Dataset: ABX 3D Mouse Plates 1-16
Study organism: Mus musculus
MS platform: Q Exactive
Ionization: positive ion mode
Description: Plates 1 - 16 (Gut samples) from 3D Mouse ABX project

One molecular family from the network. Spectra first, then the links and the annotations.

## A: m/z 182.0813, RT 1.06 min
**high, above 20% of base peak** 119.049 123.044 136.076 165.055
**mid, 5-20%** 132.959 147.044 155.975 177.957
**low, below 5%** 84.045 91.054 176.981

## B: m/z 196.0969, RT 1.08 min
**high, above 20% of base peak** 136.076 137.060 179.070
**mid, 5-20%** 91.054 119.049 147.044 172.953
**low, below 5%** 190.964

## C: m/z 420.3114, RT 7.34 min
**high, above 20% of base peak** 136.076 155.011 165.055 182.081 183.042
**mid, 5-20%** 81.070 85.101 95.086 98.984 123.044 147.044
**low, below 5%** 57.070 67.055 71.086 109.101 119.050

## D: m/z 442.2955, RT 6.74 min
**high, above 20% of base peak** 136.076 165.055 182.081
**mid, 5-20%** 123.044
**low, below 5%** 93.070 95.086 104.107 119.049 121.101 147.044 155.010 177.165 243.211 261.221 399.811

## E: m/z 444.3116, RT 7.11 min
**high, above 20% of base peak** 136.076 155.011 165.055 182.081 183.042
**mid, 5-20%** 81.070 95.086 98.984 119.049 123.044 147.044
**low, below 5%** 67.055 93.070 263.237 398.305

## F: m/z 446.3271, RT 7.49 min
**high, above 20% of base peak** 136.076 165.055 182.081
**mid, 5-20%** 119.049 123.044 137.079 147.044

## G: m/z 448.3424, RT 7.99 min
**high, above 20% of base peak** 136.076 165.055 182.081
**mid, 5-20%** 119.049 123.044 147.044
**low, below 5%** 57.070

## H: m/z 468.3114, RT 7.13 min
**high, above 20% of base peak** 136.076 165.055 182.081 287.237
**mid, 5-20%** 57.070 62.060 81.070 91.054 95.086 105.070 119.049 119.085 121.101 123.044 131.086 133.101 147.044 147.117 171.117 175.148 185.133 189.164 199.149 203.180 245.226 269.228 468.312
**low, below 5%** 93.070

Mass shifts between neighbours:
G vs F: delta m/z 2.015, +H2
G vs D: delta m/z 6.047, +H6
G vs A: delta m/z 266.261, +C18H34O
F vs E: delta m/z 2.016, +H2
F vs C: delta m/z 26.016, +C2H2
H vs D: delta m/z 26.016, +C2H2
B vs A: delta m/z 14.016, +CH2

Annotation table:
G: [M+H]+ of C27H45NO4; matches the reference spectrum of CCCCCCCCCCCCCCCCCC(=O)NC(Cc1ccc(O)cc1)C(=O)O. Chain isomers are possible.
F: Ion formula C27H44NO4+; adduct and structure open. Class: Carboxylic acids and derivatives.
D: Tentative: FA 18:3 amide of tyrosine (C27H39NO4, [M+H]+). Double-bond position and branching are not determined.
A: C9H11NO3, seen as [M+H]+. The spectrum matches Tyrosine, NC(Cc1ccc(O)cc1)C(=O)O (MSI level 2).
E: Tentative: FA 18:2 amide of tyrosine (C27H41NO4, [M+H]+). Double-bond position and branching are not determined.
C: [M+H]+ of C25H41NO4. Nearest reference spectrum Tyr-C16:0, CCCCCCCCCCCCCCCC(=O)NC(Cc1ccc(O)cc1)C(=O)O; the fit is partial, so an isomer is as likely. Chain isomers are possible.
H: Lipid FA 20:4 amide of tyrosine (C29H41NO4, [M+H]+), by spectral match. The chain is known only by its carbons and double bonds.
B: Level 2: Tyrosine methyl ester | C10H13NO3 | [M+H]+ | COC(=O)C(N)Cc1ccc(O)cc1
